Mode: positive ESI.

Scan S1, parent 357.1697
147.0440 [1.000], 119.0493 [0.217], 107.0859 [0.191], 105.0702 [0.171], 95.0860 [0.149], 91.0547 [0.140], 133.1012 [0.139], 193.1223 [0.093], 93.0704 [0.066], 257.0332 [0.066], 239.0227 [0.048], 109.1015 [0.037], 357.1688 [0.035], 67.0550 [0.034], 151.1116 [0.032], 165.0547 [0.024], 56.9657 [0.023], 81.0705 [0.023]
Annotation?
The ion is C21H25O5+. Likely class: Cinnamic acids and derivatives. CE 27.5.
Annotated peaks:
  357.1688 C21H25O5+ (precursor)
  193.1223 C12H17O2+
  147.0440 C9H7O2+
  133.1012 C10H13+
  119.0493 C8H7O+
  107.0859 C8H11+
  105.0702 C8H9+
  95.0860 C7H11+
  93.0704 C7H9+
  91.0547 C7H7+

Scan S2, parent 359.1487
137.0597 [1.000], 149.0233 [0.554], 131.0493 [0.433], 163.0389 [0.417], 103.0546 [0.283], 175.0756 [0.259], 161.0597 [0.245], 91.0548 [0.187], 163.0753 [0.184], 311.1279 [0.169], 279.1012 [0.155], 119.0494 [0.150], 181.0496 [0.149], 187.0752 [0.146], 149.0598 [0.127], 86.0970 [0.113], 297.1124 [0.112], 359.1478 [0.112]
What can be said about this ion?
Formula only (level 4): C20H22O6, [M+H]+. CE 27.5.
Annotated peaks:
  359.1478 C20H23O6+ (precursor)
  311.1279 C19H19O4+
  297.1124 C18H17O4+
  279.1012 C18H15O3+
  187.0752 C12H11O2+
  181.0496 C9H9O4+
  175.0756 C11H11O2+
  163.0753 C10H11O2+
  163.0389 C9H7O3+
  161.0597 C10H9O2+
  149.0598 C9H9O2+
  149.0233 C8H5O3+
  137.0597 C8H9O2+
  131.0493 C9H7O+
  119.0494 C8H7O+
  103.0546 C8H7+
  91.0548 C7H7+

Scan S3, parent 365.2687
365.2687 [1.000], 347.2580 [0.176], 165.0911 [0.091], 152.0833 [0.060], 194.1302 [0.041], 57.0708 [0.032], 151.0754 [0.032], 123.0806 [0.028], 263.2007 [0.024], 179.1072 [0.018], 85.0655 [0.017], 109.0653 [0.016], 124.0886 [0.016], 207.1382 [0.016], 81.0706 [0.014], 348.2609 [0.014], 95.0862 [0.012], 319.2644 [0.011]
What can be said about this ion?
The ion is C22H37O4+. CE 27.5.
Annotated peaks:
  365.2687 C22H37O4+ (precursor)
  347.2580 C22H35O3+
  319.2644 C21H35O2+
  263.2007 C17H27O2+
  207.1382 C13H19O2+
  194.1302 C12H18O2+•
  179.1072 C11H15O2+
  165.0911 C10H13O2+
  152.0833 C9H12O2+•
  151.0754 C9H11O2+
  123.0806 C8H11O+
  109.0653 C7H9O+
  95.0862 C7H11+
  85.0655 C5H9O+
  81.0706 C6H9+
  57.0708 C4H9+

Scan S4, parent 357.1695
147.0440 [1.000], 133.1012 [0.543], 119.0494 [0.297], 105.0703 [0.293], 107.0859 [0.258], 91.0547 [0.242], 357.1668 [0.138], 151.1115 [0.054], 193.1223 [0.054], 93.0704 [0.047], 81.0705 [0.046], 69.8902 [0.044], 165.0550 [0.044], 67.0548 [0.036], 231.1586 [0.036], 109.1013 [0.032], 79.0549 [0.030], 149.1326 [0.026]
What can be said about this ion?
The ion is C21H25O5+. Likely class: Cinnamic acids and derivatives. CE 27.5.
Annotated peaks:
  357.1668 C21H25O5+ (precursor)
  193.1223 C12H17O2+
  165.0550 C9H9O3+
  151.1115 C10H15O+
  147.0440 C9H7O2+
  133.1012 C10H13+
  119.0494 C8H7O+
  107.0859 C8H11+
  105.0703 C8H9+
  93.0704 C7H9+
  91.0547 C7H7+
  81.0705 C6H9+

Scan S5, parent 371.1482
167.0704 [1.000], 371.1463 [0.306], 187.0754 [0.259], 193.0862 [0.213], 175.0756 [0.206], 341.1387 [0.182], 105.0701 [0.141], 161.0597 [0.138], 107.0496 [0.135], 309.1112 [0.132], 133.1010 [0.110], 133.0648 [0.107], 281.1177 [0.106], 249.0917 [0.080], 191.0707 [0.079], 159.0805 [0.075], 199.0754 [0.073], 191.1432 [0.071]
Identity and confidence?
Ion formula probably C21H23O6+. CE 27.5.
Annotated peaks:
  371.1463 C21H23O6+ (precursor)
  341.1387 C20H21O5+
  281.1177 C18H17O3+
  249.0917 C17H13O2+
  199.0754 C13H11O2+
  193.0862 C11H13O3+
  191.1432 C13H19O+
  191.0707 C11H11O3+
  187.0754 C12H11O2+
  175.0756 C11H11O2+
  167.0704 C9H11O3+
  161.0597 C10H9O2+
  159.0805 C11H11O+
  133.1010 C10H13+
  133.0648 C9H9O+
  107.0496 C7H7O+
  105.0701 C8H9+

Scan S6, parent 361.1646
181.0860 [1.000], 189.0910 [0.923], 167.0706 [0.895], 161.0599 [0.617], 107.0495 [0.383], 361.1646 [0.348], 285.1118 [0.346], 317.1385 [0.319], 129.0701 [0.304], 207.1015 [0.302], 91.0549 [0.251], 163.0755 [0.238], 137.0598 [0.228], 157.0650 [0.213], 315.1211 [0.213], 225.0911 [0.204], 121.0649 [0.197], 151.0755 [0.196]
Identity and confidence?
The ion is C20H25O6+. CE 27.5.
Annotated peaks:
  361.1646 C20H25O6+ (precursor)
  317.1385 C18H21O5+
  285.1118 C17H17O4+
  225.0911 C15H13O2+
  207.1015 C12H15O3+
  189.0910 C12H13O2+
  181.0860 C10H13O3+
  167.0706 C9H11O3+
  163.0755 C10H11O2+
  161.0599 C10H9O2+
  157.0650 C11H9O+
  151.0755 C9H11O2+
  137.0598 C8H9O2+
  129.0701 C10H9+
  121.0649 C8H9O+
  107.0495 C7H7O+
  91.0549 C7H7+

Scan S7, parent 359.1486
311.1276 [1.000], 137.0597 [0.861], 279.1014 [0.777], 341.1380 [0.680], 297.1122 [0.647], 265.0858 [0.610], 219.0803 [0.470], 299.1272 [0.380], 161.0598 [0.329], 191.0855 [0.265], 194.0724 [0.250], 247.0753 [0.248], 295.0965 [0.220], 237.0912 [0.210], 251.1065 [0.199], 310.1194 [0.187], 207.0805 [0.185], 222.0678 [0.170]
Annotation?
The ion is C20H23O6+. CE 27.5.
Annotated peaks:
  341.1380 C20H21O5+
  311.1276 C19H19O4+
  310.1194 C19H18O4+•
  299.1272 C18H19O4+
  297.1122 C18H17O4+
  295.0965 C18H15O4+
  279.1014 C18H15O3+
  265.0858 C17H13O3+
  251.1065 C17H15O2+
  247.0753 C17H11O2+
  237.0912 C16H13O2+
  222.0678 C15H10O2+•
  207.0805 C15H11O+
  194.0724 C14H10O+•
  191.0855 C15H11+
  161.0598 C10H9O2+
  137.0597 C8H9O2+

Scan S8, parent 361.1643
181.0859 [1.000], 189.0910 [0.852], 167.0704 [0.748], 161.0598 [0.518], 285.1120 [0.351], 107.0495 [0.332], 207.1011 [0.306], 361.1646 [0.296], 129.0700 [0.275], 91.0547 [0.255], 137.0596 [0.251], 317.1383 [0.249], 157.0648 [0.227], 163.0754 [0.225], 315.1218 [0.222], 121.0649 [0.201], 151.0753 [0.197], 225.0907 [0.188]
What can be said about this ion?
The ion is C20H25O6+. CE 27.5.
Annotated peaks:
  361.1646 C20H25O6+ (precursor)
  317.1383 C18H21O5+
  285.1120 C17H17O4+
  225.0907 C15H13O2+
  207.1011 C12H15O3+
  189.0910 C12H13O2+
  181.0859 C10H13O3+
  167.0704 C9H11O3+
  163.0754 C10H11O2+
  161.0598 C10H9O2+
  157.0648 C11H9O+
  151.0753 C9H11O2+
  137.0596 C8H9O2+
  129.0700 C10H9+
  121.0649 C8H9O+
  107.0495 C7H7O+
  91.0547 C7H7+

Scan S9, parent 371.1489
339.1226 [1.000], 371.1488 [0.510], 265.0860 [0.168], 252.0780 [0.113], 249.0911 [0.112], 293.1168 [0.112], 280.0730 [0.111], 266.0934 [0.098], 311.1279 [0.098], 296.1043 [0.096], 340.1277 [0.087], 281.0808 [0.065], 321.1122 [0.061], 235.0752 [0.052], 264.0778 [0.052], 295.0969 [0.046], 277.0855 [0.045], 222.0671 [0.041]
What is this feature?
The ion is C21H23O6+. CE 27.5.
Annotated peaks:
  371.1488 C21H23O6+ (precursor)
  339.1226 C20H19O5+
  321.1122 C20H17O4+
  311.1279 C19H19O4+
  295.0969 C18H15O4+
  293.1168 C19H17O3+
  281.0808 C17H13O4+
  280.0730 C17H12O4+•
  277.0855 C18H13O3+
  265.0860 C17H13O3+
  252.0780 C16H12O3+•
  249.0911 C17H13O2+
  235.0752 C16H11O2+

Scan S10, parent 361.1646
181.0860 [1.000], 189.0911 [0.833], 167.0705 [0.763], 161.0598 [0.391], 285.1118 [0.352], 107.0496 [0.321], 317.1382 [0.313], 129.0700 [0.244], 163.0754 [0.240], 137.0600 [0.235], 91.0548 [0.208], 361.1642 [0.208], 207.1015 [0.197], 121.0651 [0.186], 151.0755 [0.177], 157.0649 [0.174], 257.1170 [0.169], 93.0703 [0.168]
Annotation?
The ion is C20H25O6+. CE 27.5.
Annotated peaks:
  361.1642 C20H25O6+ (precursor)
  317.1382 C18H21O5+
  285.1118 C17H17O4+
  257.1170 C16H17O3+
  207.1015 C12H15O3+
  189.0911 C12H13O2+
  181.0860 C10H13O3+
  167.0705 C9H11O3+
  163.0754 C10H11O2+
  161.0598 C10H9O2+
  157.0649 C11H9O+
  151.0755 C9H11O2+
  137.0600 C8H9O2+
  129.0700 C10H9+
  121.0651 C8H9O+
  107.0496 C7H7O+
  93.0703 C7H9+
  91.0548 C7H7+

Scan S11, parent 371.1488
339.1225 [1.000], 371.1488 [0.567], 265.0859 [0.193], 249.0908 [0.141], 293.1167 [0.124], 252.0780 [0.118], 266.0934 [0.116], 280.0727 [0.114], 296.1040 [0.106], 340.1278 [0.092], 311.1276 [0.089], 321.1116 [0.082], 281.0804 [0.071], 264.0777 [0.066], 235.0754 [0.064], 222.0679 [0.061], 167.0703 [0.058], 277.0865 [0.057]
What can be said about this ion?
The ion is C21H23O6+. CE 27.5.
Annotated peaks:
  371.1488 C21H23O6+ (precursor)
  339.1225 C20H19O5+
  321.1116 C20H17O4+
  311.1276 C19H19O4+
  296.1040 C18H16O4+•
  293.1167 C19H17O3+
  281.0804 C17H13O4+
  280.0727 C17H12O4+•
  277.0865 C18H13O3+
  266.0934 C17H14O3+•
  265.0859 C17H13O3+
  252.0780 C16H12O3+•
  249.0908 C17H13O2+
  235.0754 C16H11O2+
  167.0703 C9H11O3+

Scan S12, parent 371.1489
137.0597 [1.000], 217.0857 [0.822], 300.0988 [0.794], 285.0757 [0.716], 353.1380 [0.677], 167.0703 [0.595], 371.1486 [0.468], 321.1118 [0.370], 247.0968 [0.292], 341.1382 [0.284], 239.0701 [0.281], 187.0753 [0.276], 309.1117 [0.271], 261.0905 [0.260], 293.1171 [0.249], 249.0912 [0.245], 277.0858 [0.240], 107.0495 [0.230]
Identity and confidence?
The ion is C21H23O6+. CE 27.5.
Annotated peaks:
  371.1486 C21H23O6+ (precursor)
  353.1380 C21H21O5+
  341.1382 C20H21O5+
  321.1118 C20H17O4+
  309.1117 C19H17O4+
  300.0988 C17H16O5+•
  293.1171 C19H17O3+
  285.0757 C16H13O5+
  277.0858 C18H13O3+
  261.0905 C18H13O2+
  249.0912 C17H13O2+
  247.0968 C14H15O4+
  239.0701 C15H11O3+
  217.0857 C13H13O3+
  187.0753 C12H11O2+
  167.0703 C9H11O3+
  137.0597 C8H9O2+
  107.0495 C7H7O+

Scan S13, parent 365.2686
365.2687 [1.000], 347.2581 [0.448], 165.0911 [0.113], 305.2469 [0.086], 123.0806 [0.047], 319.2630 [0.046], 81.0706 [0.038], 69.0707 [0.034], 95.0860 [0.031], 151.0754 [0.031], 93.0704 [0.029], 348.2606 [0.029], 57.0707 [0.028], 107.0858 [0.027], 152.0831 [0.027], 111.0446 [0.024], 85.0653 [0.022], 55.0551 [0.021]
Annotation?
The ion is C22H37O4+. CE 27.5.
Annotated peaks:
  365.2687 C22H37O4+ (precursor)
  347.2581 C22H35O3+
  319.2630 C21H35O2+
  305.2469 C20H33O2+
  165.0911 C10H13O2+
  151.0754 C9H11O2+
  123.0806 C8H11O+
  111.0446 C6H7O2+
  107.0858 C8H11+
  95.0860 C7H11+
  93.0704 C7H9+
  85.0653 C5H9O+
  81.0706 C6H9+
  69.0707 C5H9+
  57.0707 C4H9+
  55.0551 C4H7+

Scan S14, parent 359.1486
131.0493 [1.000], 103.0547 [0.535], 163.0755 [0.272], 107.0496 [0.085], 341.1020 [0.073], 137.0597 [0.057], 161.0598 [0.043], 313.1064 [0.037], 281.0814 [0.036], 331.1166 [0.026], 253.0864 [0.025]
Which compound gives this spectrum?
The ion is C20H23O6+. CE 27.5.
Annotated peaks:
  163.0755 C10H11O2+
  161.0598 C10H9O2+
  137.0597 C8H9O2+
  131.0493 C9H7O+
  107.0496 C7H7O+
  103.0547 C8H7+

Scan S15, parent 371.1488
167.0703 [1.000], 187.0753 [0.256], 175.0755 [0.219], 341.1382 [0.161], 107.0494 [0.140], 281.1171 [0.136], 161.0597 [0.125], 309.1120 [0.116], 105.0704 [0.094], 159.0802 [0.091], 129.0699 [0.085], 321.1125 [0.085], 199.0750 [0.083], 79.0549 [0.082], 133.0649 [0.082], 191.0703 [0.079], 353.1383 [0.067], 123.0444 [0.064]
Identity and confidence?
Ion formula probably C21H23O6+. CE 27.5.
Annotated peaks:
  353.1383 C21H21O5+
  341.1382 C20H21O5+
  321.1125 C20H17O4+
  309.1120 C19H17O4+
  281.1171 C18H17O3+
  199.0750 C13H11O2+
  191.0703 C11H11O3+
  187.0753 C12H11O2+
  175.0755 C11H11O2+
  167.0703 C9H11O3+
  161.0597 C10H9O2+
  159.0802 C11H11O+
  133.0649 C9H9O+
  129.0699 C10H9+
  123.0444 C7H7O2+
  107.0494 C7H7O+
  105.0704 C8H9+
  79.0549 C6H7+

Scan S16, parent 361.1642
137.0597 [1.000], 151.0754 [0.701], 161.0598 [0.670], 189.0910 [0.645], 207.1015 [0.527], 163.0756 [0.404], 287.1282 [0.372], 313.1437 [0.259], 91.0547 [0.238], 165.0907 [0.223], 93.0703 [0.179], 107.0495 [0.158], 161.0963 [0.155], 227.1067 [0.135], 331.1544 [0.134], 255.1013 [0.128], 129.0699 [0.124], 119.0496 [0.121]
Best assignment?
The ion is C20H25O6+. CE 27.5.
Annotated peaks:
  331.1544 C19H23O5+
  313.1437 C19H21O4+
  287.1282 C17H19O4+
  255.1013 C16H15O3+
  227.1067 C15H15O2+
  207.1015 C12H15O3+
  189.0910 C12H13O2+
  165.0907 C10H13O2+
  163.0756 C10H11O2+
  161.0963 C11H13O+
  161.0598 C10H9O2+
  151.0754 C9H11O2+
  137.0597 C8H9O2+
  129.0699 C10H9+
  119.0496 C8H7O+
  107.0495 C7H7O+
  93.0703 C7H9+
  91.0547 C7H7+

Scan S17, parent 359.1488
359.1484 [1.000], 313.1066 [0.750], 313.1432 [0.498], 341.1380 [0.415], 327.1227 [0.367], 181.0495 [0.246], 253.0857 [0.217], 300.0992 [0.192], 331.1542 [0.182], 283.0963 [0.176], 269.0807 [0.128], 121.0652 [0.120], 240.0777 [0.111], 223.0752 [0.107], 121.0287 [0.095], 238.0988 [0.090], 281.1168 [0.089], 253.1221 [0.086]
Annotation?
C20H23O6+; most likely C20H22O6 as [M+H]+. No structure assigned. Likely class: 2-arylbenzofuran flavonoids. CE 27.5.
Annotated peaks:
  359.1484 C20H23O6+ (precursor)
  341.1380 C20H21O5+
  331.1542 C19H23O5+
  327.1227 C19H19O5+
  313.1432 C19H21O4+
  313.1066 C18H17O5+
  300.0992 C17H16O5+•
  283.0963 C17H15O4+
  281.1168 C18H17O3+
  269.0807 C16H13O4+
  253.1221 C17H17O2+
  253.0857 C16H13O3+
  240.0777 C15H12O3+•
  238.0988 C16H14O2+•
  223.0752 C15H11O2+
  181.0495 C9H9O4+
  121.0652 C8H9O+
  121.0287 C7H5O2+
Structure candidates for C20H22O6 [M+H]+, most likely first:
  0.44 COc1cc(-c2cc3cc(CCCO)cc(OC)c3o2)cc(OC)c1O
  0.56 none of these

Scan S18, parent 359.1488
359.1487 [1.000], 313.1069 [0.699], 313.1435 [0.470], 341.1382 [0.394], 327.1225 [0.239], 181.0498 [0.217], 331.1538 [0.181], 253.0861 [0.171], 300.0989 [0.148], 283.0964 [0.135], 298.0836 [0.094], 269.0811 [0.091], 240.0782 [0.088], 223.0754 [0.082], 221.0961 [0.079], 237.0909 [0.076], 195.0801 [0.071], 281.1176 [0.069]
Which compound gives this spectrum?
C20H23O6+; most likely C20H22O6 as [M+H]+. No structure assigned. Likely class: 2-arylbenzofuran flavonoids. CE 27.5.
Annotated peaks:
  359.1487 C20H23O6+ (precursor)
  341.1382 C20H21O5+
  331.1538 C19H23O5+
  327.1225 C19H19O5+
  313.1435 C19H21O4+
  313.1069 C18H17O5+
  300.0989 C17H16O5+•
  298.0836 C17H14O5+•
  283.0964 C17H15O4+
  281.1176 C18H17O3+
  269.0811 C16H13O4+
  253.0861 C16H13O3+
  240.0782 C15H12O3+•
  237.0909 C16H13O2+
  223.0754 C15H11O2+
  221.0961 C16H13O+
  195.0801 C14H11O+
  181.0498 C9H9O4+
Structure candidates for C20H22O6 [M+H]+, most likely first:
  0.44 COc1cc(-c2cc3cc(CCCO)cc(OC)c3o2)cc(OC)c1O
  0.56 none of these

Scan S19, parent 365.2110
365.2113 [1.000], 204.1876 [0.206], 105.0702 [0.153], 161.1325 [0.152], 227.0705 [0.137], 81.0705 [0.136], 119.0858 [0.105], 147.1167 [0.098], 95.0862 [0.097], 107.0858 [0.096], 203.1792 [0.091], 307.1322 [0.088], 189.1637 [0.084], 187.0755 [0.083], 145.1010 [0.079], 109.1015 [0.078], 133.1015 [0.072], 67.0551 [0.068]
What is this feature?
The ion is C24H29O3+. CE 27.5.
Annotated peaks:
  365.2113 C24H29O3+ (precursor)
  307.1322 C20H19O3+
  227.0705 C14H11O3+
  204.1876 C15H24+•
  203.1792 C15H23+
  189.1637 C14H21+
  187.0755 C12H11O2+
  161.1325 C12H17+
  147.1167 C11H15+
  145.1010 C11H13+
  133.1015 C10H13+
  119.0858 C9H11+
  109.1015 C8H13+
  107.0858 C8H11+
  105.0702 C8H9+
  95.0862 C7H11+
  81.0705 C6H9+
  67.0551 C5H7+

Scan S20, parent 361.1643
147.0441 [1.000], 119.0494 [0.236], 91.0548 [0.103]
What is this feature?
The ion is C20H25O6+. Likely class: Cinnamic acids and derivatives. CE 27.5.
Annotated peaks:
  147.0441 C9H7O2+
  119.0494 C8H7O+
  91.0548 C7H7+

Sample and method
Organism listed for the study: Michelia maudiae
Mass spectrometer: Q Exactive
Project: Reference metabolome of Michelia maudiae, several tissues, redundant spectra removed
